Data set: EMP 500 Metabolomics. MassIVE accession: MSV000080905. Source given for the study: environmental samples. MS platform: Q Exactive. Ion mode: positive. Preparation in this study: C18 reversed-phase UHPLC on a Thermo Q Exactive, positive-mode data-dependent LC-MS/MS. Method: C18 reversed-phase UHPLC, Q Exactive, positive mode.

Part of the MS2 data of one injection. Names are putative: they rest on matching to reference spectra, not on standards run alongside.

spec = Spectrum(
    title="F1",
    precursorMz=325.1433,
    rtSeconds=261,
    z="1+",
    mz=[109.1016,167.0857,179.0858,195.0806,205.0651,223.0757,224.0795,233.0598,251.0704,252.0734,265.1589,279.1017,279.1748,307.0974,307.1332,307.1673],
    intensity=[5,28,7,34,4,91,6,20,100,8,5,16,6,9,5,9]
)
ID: Ion C20H21O4+, likely [M+H]+ of C20H20O4; structure open.
Peak formulas, by exact mass: 109.1016 C8H13+ | 167.0857 C13H11+ | 179.0858 C14H11+ | 195.0806 C14H11O+ | 205.0651 C15H9O+ | 223.0757 C15H11O2+ | 251.0704 C16H11O3+ (C4H10O lost) | 279.1017 C18H15O3+ (C2H6O lost) | 307.1332 C20H19O3+ (H2O lost)

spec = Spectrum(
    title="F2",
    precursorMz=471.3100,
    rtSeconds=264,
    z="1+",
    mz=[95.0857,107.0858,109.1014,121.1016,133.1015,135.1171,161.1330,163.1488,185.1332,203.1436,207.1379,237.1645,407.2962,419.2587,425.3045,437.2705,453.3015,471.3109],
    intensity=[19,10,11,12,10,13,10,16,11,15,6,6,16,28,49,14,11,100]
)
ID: Composition C29H43O5+; not identified further.
Peak formulas, by exact mass: 95.0857 C7H11+ | 107.0858 C8H11+ | 109.1014 C8H13+ | 121.1016 C9H13+ | 133.1015 C10H13+ | 135.1171 C10H15+ | 161.1330 C12H17+ | 163.1488 C12H19+ | 185.1332 C14H17+ | 203.1436 C14H19O+ | 207.1379 C13H19O2+ | 237.1645 C18H21+ | 407.2962 C28H39O2+ (CH2O2 + H2O lost) | 419.2587 C28H35O3+ (CH8O2 lost) | 425.3045 C28H41O3+ (CH2O2 lost) | 437.2705 C28H37O4+ (CH6O lost) | 453.3015 C29H41O4+ (H2O lost) | 471.3109 C29H43O5+ precursor

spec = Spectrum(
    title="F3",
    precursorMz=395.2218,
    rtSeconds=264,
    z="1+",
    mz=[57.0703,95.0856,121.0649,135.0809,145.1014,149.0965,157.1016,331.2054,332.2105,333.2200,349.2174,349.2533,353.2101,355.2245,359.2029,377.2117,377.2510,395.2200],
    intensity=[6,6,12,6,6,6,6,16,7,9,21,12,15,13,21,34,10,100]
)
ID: Composition C25H31O4+; not identified further.
Peak formulas, by exact mass: 57.0703 C4H9+ | 95.0856 C7H11+ | 121.0649 C8H9O+ | 135.0809 C9H11O+ | 145.1014 C11H13+ | 149.0965 C10H13O+ | 157.1016 C12H13+ | 331.2054 C24H27O+ (CH2O2 + H2O lost) | 333.2200 C24H29O+ (CH2O3 lost) | 349.2174 C24H29O2+ (CH2O2 lost) | 353.2101 C23H29O3+ (C2H2O lost) | 359.2029 C25H27O2+ (2 H2O lost) | 377.2117 C25H29O3+ (H2O lost) | 395.2200 C25H31O4+ precursor

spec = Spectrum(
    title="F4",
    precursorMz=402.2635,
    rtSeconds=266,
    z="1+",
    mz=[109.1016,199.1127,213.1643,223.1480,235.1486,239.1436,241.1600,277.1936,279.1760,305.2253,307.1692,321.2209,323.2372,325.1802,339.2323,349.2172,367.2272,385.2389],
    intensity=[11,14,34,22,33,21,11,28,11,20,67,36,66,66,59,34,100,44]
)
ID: Best ion formula, uncertain: C24H36NO4+.
Peak formulas, by exact mass: 109.1016 C8H13+ | 199.1127 C14H15O+ | 213.1643 C16H21+ | 223.1480 C17H19+ | 239.1436 C17H19O+ | 241.1600 C17H21O+ | 277.1936 C21H25+ | 305.2253 C23H29+ (CH7NO4 lost) | 307.1692 C21H23O2+ (C3H13NO2 lost) | 321.2209 C23H29O+ (CH7NO3 lost) | 323.2372 C23H31O+ (CH5NO3 lost) | 325.1802 C21H25O3+ (C3H11NO lost) | 339.2323 C23H31O2+ (CH5NO2 lost) | 349.2172 C24H29O2+ (2 H2O + NH3 lost) | 367.2272 C24H31O3+ (H2O + NH3 lost) | 385.2389 C24H33O4+ (NH3 lost)

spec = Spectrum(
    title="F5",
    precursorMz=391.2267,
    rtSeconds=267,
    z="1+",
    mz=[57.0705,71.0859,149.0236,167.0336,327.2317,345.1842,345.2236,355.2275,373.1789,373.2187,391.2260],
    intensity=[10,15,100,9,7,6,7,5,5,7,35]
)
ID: Precursor ion composition C26H31O3+; no structure assigned.
Peak formulas, by exact mass: 57.0705 C4H9+ | 71.0859 C5H11+ | 149.0236 C8H5O3+ | 345.1842 C24H25O2+ (C2H6O lost) | 345.2236 C25H29O+ (CH2O2 lost) | 373.2187 C26H29O2+ (H2O lost) | 391.2260 C26H31O3+ precursor

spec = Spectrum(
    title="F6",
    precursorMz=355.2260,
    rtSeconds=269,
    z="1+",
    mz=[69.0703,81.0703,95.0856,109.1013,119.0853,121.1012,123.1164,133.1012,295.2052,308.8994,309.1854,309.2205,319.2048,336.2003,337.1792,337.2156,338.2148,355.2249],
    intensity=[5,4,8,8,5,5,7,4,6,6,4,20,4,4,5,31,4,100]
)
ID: Composition C23H31O3+; not identified further.
Peak formulas, by exact mass: 69.0703 C5H9+ | 81.0703 C6H9+ | 95.0856 C7H11+ | 109.1013 C8H13+ | 119.0853 C9H11+ | 121.1012 C9H13+ | 123.1164 C9H15+ | 133.1012 C10H13+ | 295.2052 C21H27O+ (C2H4O2 lost) | 309.1854 C21H25O2+ (C2H6O lost) | 309.2205 C22H29O+ (CH2O2 lost) | 319.2048 C23H27O+ (2 H2O lost) | 337.2156 C23H29O2+ (H2O lost) | 355.2249 C23H31O3+ precursor

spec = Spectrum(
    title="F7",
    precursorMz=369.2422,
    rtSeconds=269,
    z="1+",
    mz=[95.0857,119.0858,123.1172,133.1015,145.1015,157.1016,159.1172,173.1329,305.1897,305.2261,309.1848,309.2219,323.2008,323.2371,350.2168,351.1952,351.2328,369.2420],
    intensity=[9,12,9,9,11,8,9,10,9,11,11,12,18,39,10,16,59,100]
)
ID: Composition C24H33O3+; not identified further.
Peak formulas, by exact mass: 95.0857 C7H11+ | 119.0858 C9H11+ | 123.1172 C9H15+ | 133.1015 C10H13+ | 145.1015 C11H13+ | 157.1016 C12H13+ | 159.1172 C12H15+ | 173.1329 C13H17+ | 305.1897 C22H25O+ (C2H8O2 lost) | 305.2261 C23H29+ (CH2O2 + H2O lost) | 309.1848 C21H25O2+ (C3H8O lost) | 309.2219 C22H29O+ (C2H4O2 lost) | 323.2008 C22H27O2+ (C2H6O lost) | 323.2371 C23H31O+ (CH2O2 lost) | 351.2328 C24H31O2+ (H2O lost) | 369.2420 C24H33O3+ precursor

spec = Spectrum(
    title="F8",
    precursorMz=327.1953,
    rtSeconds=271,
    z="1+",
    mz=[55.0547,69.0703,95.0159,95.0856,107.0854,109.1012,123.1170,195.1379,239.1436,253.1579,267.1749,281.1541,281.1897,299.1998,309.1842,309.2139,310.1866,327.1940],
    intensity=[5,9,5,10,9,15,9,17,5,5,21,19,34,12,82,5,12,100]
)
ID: Composition C21H27O3+; not identified further.
Peak formulas, by exact mass: 55.0547 C4H7+ | 69.0703 C5H9+ | 95.0856 C7H11+ | 107.0854 C8H11+ | 109.1012 C8H13+ | 123.1170 C9H15+ | 195.1379 C12H19O2+ | 239.1436 C17H19O+ (C4H8O2 lost) | 253.1579 C18H21O+ (C3H6O2 lost) | 267.1749 C19H23O+ (C2H4O2 lost) | 281.1541 C19H21O2+ (C2H6O lost) | 281.1897 C20H25O+ (CH2O2 lost) | 299.1998 C20H27O2+ (CO lost) | 309.1842 C21H25O2+ (H2O lost) | 327.1940 C21H27O3+ precursor

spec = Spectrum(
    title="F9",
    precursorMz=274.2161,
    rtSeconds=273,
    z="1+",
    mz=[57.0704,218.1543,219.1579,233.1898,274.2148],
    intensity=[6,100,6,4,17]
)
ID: Composition C18H28NO+; not identified further.
Peak formulas, by exact mass: 57.0704 C4H9+ | 218.1543 C14H20NO+ (C4H8 lost) | 233.1898 C16H25O+ (C2H3N lost) | 274.2148 C18H28NO+ precursor

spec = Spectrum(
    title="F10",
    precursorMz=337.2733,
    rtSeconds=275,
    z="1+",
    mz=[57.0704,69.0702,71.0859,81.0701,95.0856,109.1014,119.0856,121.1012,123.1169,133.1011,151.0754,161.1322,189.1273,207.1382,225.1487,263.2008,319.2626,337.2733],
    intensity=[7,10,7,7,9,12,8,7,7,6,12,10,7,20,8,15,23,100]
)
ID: Composition C21H37O3+; not identified further.
Peak formulas, by exact mass: 57.0704 C4H9+ | 69.0702 C5H9+ | 71.0859 C5H11+ | 81.0701 C6H9+ | 95.0856 C7H11+ | 109.1014 C8H13+ | 119.0856 C9H11+ | 121.1012 C9H13+ | 123.1169 C9H15+ | 133.1011 C10H13+ | 151.0754 C9H11O2+ | 161.1322 C12H17+ | 207.1382 C13H19O2+ | 225.1487 C13H21O3+ | 263.2008 C17H27O2+ (C4H10O lost) | 319.2626 C21H35O2+ (H2O lost) | 337.2733 C21H37O3+ precursor

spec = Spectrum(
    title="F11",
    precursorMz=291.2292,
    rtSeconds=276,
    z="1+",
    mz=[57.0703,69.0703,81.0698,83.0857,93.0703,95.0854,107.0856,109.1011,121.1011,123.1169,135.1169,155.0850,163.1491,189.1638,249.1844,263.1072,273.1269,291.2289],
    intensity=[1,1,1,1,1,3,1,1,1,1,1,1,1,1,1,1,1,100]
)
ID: Composition C17H32NaO2+; not identified further. This ion alone may not settle the call.
Peak formulas, by exact mass: 57.0703 C4H9+ | 69.0703 C5H9+ | 81.0698 C6H9+ | 83.0857 C6H11+ | 93.0703 C7H9+ | 95.0854 C7H11+ | 107.0856 C8H11+ | 109.1011 C8H13+ | 121.1011 C9H13+ | 123.1169 C9H15+ | 135.1169 C10H15+ | 163.1491 C12H19+ | 189.1638 C14H21+ | 291.2289 C17H32NaO2+ precursor

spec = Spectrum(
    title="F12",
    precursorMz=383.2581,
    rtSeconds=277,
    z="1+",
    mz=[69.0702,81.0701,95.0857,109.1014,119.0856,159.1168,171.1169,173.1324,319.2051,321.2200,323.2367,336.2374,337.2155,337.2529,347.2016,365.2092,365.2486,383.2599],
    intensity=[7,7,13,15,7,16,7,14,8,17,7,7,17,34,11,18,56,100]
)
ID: Composition C25H35O3+; not identified further.
Candidates for C25H36O4 [M+H-H2O]+, with the chance of each: 0.14 Ophiobolin A, CC(C)=CC1CC(C)C2(CCC3(C)CC4C(C(=O)CC4(C)O)C(C=O)=CCC32)O1 | 0.06 Asperophiobolin F, CC1=CC(=O)C2C(C=O)=CCC3C(C(C)C=CC(O)C(C)(C)O)CCC3(C)CC12 | 0.80 something else
Peak formulas, by exact mass: 69.0702 C5H9+ | 81.0701 C6H9+ | 95.0857 C7H11+ | 109.1014 C8H13+ | 119.0856 C9H11+ | 159.1168 C12H15+ | 171.1169 C13H15+ | 173.1324 C13H17+ | 319.2051 C23H27O+ (C2H8O2 lost) | 321.2200 C23H29O+ (C2H6O2 lost) | 323.2367 C23H31O+ (C2H4O2 lost) | 337.2155 C23H29O2+ (C2H6O lost) | 337.2529 C24H33O+ (CH2O2 lost) | 365.2486 C25H33O2+ (H2O lost) | 383.2599 C25H35O3+ precursor

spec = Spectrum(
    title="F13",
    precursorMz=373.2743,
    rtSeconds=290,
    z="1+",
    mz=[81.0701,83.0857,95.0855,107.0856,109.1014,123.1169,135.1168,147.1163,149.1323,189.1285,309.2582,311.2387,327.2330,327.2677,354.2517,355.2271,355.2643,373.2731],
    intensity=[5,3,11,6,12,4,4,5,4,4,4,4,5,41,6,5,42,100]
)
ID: Composition C24H37O3+; not identified further.
Peak formulas, by exact mass: 81.0701 C6H9+ | 83.0857 C6H11+ | 95.0855 C7H11+ | 107.0856 C8H11+ | 109.1014 C8H13+ | 123.1169 C9H15+ | 135.1168 C10H15+ | 147.1163 C11H15+ | 149.1323 C11H17+ | 189.1285 C13H17O+ | 309.2582 C23H33+ (CH2O2 + H2O lost) | 311.2387 C22H31O+ (C2H6O2 lost) | 327.2330 C22H31O2+ (C2H6O lost) | 327.2677 C23H35O+ (CH2O2 lost) | 355.2643 C24H35O2+ (H2O lost) | 373.2731 C24H37O3+ precursor

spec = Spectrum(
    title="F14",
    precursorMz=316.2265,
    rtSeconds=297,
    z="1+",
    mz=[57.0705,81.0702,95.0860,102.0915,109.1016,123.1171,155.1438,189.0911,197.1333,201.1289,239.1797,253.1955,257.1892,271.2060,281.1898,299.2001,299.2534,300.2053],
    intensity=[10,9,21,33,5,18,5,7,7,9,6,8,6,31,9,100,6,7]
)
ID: Composition C20H30NO2+; not identified further.
Peak formulas, by exact mass: 57.0705 C4H9+ | 81.0702 C6H9+ | 95.0860 C7H11+ | 109.1016 C8H13+ | 123.1171 C9H15+ | 155.1438 C10H19O+ | 189.0911 C12H13O2+ | 197.1333 C15H17+ | 201.1289 C14H17O+ | 239.1797 C18H23+ (C2H7NO2 lost) | 253.1955 C19H25+ (CH5NO2 lost) | 257.1892 C18H25O+ (C2H5NO lost) | 271.2060 C19H27O+ (CH3NO lost) | 281.1898 C20H25O+ (H2O + NH3 lost) | 299.2001 C20H27O2+ (NH3 lost)

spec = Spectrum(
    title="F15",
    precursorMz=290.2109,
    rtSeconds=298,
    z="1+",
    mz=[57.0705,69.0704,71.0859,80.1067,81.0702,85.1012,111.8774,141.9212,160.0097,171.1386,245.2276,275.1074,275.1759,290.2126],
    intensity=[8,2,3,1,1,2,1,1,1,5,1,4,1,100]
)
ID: Composition C18H28NO2+; not identified further.
Peak formulas, by exact mass: 57.0705 C4H9+ | 69.0704 C5H9+ | 71.0859 C5H11+ | 81.0702 C6H9+ | 85.1012 C6H13+ | 171.1386 C10H19O2+ | 290.2126 C18H28NO2+ precursor

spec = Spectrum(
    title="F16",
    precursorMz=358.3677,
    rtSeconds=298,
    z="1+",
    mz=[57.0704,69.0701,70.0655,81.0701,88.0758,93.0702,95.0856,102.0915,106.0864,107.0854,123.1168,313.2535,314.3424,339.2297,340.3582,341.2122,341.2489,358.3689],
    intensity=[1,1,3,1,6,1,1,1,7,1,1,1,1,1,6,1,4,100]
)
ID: Composition C22H48NO2+; not identified further.
Peak formulas, by exact mass: 57.0704 C4H9+ | 69.0701 C5H9+ | 81.0701 C6H9+ | 93.0702 C7H9+ | 95.0856 C7H11+ | 107.0854 C8H11+ | 123.1168 C9H15+ | 314.3424 C20H44NO+ (C2H4O lost) | 340.3582 C22H46NO+ (H2O lost) | 358.3689 C22H48NO2+ precursor

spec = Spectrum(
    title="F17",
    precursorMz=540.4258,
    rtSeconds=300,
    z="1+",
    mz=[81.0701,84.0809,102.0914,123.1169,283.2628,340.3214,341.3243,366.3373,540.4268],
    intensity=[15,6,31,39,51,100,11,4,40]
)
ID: Ion C31H58NO6+, likely [M+H]+ of C31H57NO6; structure open. Likely class: Fatty Acyls.
Candidates for C31H57NO6 [M+H]+, with the chance of each: 0.23 CCCCCCCCCCCCCCCC(=O)OCCN1C(C)(C)CC(OC(=O)CCC(=O)O)CC1(C)C (in silico) | 0.77 something else
Peak formulas, by exact mass: 81.0701 C6H9+ | 84.0809 C5H10N+ | 102.0914 C5H12NO+ | 123.1169 C9H15+ | 283.2628 C18H35O2+ | 340.3214 C21H42NO2+ | 366.3373 C23H44NO2+ | 540.4268 C31H58NO6+ precursor

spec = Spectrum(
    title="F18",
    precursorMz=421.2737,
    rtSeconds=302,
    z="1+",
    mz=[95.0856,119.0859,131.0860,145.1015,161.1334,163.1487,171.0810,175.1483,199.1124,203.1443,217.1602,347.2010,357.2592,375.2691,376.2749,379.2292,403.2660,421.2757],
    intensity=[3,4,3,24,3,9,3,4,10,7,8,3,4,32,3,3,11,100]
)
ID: Composition C28H37O3+; not identified further.
Peak formulas, by exact mass: 95.0856 C7H11+ | 119.0859 C9H11+ | 131.0860 C10H11+ | 145.1015 C11H13+ | 161.1334 C12H17+ | 163.1487 C12H19+ | 171.0810 C12H11O+ | 175.1483 C13H19+ | 199.1124 C14H15O+ | 203.1443 C14H19O+ | 217.1602 C15H21O+ | 347.2010 C24H27O2+ (C4H10O lost) | 357.2592 C27H33+ (CH2O2 + H2O lost) | 375.2691 C27H35O+ (CH2O2 lost) | 379.2292 C25H31O3+ (C3H6 lost) | 403.2660 C28H35O2+ (H2O lost) | 421.2757 C28H37O3+ precursor

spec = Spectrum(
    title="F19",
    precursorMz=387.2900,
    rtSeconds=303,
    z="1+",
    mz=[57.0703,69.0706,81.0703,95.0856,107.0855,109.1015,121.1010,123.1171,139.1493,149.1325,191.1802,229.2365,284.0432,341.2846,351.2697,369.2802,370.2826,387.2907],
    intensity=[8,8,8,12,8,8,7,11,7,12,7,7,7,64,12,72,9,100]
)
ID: Composition C25H39O3+; not identified further.
Peak formulas, by exact mass: 57.0703 C4H9+ | 69.0706 C5H9+ | 81.0703 C6H9+ | 95.0856 C7H11+ | 107.0855 C8H11+ | 109.1015 C8H13+ | 121.1010 C9H13+ | 123.1171 C9H15+ | 139.1493 C10H19+ | 149.1325 C11H17+ | 191.1802 C14H23+ | 341.2846 C24H37O+ (CH2O2 lost) | 351.2697 C25H35O+ (2 H2O lost) | 369.2802 C25H37O2+ (H2O lost) | 387.2907 C25H39O3+ precursor

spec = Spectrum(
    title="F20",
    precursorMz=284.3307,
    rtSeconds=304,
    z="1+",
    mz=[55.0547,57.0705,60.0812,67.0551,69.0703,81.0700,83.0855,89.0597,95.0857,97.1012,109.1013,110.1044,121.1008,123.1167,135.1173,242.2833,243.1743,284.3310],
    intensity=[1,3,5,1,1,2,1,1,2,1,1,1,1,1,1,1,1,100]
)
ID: Composition C19H42N+; not identified further.
Peak formulas, by exact mass: 55.0547 C4H7+ | 57.0705 C4H9+ | 69.0703 C5H9+ | 83.0855 C6H11+ | 97.1012 C7H13+ | 242.2833 C16H36N+ (C3H6 lost) | 284.3310 C19H42N+ precursor

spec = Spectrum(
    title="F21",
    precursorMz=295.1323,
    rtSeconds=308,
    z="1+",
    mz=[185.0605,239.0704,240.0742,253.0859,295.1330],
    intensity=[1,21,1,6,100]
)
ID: Composition C19H19O3+; not identified further.
Peak formulas, by exact mass: 185.0605 C12H9O2+ | 239.0704 C15H11O3+ (C4H8 lost) | 253.0859 C16H13O3+ (C3H6 lost) | 295.1330 C19H19O3+ precursor

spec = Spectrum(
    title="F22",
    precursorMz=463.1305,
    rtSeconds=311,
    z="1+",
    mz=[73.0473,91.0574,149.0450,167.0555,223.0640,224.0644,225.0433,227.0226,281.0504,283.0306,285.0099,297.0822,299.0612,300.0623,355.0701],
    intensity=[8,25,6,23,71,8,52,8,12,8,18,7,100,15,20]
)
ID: [M+H-2H2O]+ of C23H25F3N2O5S; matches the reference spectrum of c1cc(N2CC(C)N(S(=O)(=O)c3cccc4c3CC(C(=O)O)C4)C(C)C2)ccc1OC(F)(F)F.
Peak formulas, by exact mass: 91.0574 C4H11S+

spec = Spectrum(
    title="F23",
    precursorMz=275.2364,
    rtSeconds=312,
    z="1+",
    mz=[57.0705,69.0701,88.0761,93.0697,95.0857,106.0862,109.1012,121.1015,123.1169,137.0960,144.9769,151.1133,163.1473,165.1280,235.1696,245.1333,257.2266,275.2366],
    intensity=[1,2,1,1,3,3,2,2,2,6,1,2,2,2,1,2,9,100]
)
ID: Composition C19H31O+; not identified further.
Peak formulas, by exact mass: 57.0705 C4H9+ | 69.0701 C5H9+ | 93.0697 C7H9+ | 95.0857 C7H11+ | 109.1012 C8H13+ | 121.1015 C9H13+ | 123.1169 C9H15+ | 137.0960 C9H13O+ | 163.1473 C12H19+ | 165.1280 C11H17O+ | 257.2266 C19H29+ (H2O lost) | 275.2366 C19H31O+ precursor

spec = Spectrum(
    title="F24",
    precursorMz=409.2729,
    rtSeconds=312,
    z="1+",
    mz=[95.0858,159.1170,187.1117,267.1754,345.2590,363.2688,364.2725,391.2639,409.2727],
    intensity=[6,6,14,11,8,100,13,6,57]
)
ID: Composition C27H37O3+; not identified further.
Peak formulas, by exact mass: 95.0858 C7H11+ | 159.1170 C12H15+ | 187.1117 C13H15O+ | 267.1754 C19H23O+ | 345.2590 C26H33+ (CH2O2 + H2O lost) | 363.2688 C26H35O+ (CH2O2 lost) | 391.2639 C27H35O2+ (H2O lost) | 409.2727 C27H37O3+ precursor

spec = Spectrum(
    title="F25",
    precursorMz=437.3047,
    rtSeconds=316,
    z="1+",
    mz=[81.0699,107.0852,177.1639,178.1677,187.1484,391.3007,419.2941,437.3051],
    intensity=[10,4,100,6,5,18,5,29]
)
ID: Composition C27H42NaO3+; not identified further. This ion alone may not settle the call.
Peak formulas, by exact mass: 81.0699 C6H9+ | 107.0852 C8H11+ | 177.1639 C13H21+ | 187.1484 C14H19+ | 419.2941 C27H40NaO2+ (H2O lost) | 437.3051 C27H42NaO3+ precursor

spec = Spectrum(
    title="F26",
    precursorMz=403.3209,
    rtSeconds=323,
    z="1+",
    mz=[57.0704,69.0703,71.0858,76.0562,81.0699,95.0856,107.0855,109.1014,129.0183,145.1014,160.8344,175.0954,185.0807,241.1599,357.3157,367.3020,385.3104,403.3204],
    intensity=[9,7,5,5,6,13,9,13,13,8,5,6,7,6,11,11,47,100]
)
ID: Composition C26H43O3+; not identified further.
Peak formulas, by exact mass: 57.0704 C4H9+ | 69.0703 C5H9+ | 71.0858 C5H11+ | 81.0699 C6H9+ | 95.0856 C7H11+ | 107.0855 C8H11+ | 109.1014 C8H13+ | 145.1014 C11H13+ | 357.3157 C25H41O+ (CH2O2 lost) | 367.3020 C26H39O+ (2 H2O lost) | 385.3104 C26H41O2+ (H2O lost) | 403.3204 C26H43O3+ precursor

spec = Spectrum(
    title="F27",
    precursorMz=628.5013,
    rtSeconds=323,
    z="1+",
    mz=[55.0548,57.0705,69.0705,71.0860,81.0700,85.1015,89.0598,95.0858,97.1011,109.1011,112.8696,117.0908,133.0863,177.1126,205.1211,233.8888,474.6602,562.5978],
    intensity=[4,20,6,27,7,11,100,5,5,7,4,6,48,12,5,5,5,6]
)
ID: Ion C32H70NO10+, likely [M+NH4]+ of C32H66O10; structure open. Likely class: Organooxygen compounds.
Candidates for C32H66O10 [M+NH4]+, with the chance of each: 0.50 CCCCCCCCCCCCCCOCCOCCOCCOCCOCCOCCOCCOCCOCCO | 0.50 something else
Peak formulas, by exact mass: 55.0548 C4H7+ | 57.0705 C4H9+ | 69.0705 C5H9+ | 71.0860 C5H11+ | 81.0700 C6H9+ | 85.1015 C6H13+ | 89.0598 C4H9O2+ | 95.0858 C7H11+ | 97.1011 C7H13+ | 109.1011 C8H13+ | 117.0908 C6H13O2+ | 133.0863 C6H13O3+ | 177.1126 C8H17O4+

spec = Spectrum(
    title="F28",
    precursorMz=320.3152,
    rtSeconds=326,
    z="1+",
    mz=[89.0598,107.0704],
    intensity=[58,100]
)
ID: Ion C18H42NO3+, likely [M+NH4]+ of C18H38O3; structure open.
Candidates for C18H38O3 [M+NH4]+, with the chance of each: 0.25 2-(2-tetradecoxyethoxy)ethanol, CCCCCCCCCCCCCCOCCOCCO | 0.04 CC(C)CCCCCCCCCCCOCCOCCO (in silico) | 0.71 something else
Peak formulas, by exact mass: 107.0704 C4H11O3+

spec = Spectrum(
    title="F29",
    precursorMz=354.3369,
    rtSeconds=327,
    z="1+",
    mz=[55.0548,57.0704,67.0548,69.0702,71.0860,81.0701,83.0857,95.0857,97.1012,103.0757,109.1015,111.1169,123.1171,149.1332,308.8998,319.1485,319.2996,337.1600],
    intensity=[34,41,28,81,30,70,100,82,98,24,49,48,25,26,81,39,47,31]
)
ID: Composition C22H44NO2+; not identified further.
Peak formulas, by exact mass: 55.0548 C4H7+ | 57.0704 C4H9+ | 67.0548 C5H7+ | 69.0702 C5H9+ | 71.0860 C5H11+ | 81.0701 C6H9+ | 83.0857 C6H11+ | 95.0857 C7H11+ | 97.1012 C7H13+ | 103.0757 C5H11O2+ | 109.1015 C8H13+ | 111.1169 C8H15+ | 123.1171 C9H15+ | 149.1332 C11H17+ | 319.2996 C22H39O+ (H2O + NH3 lost)
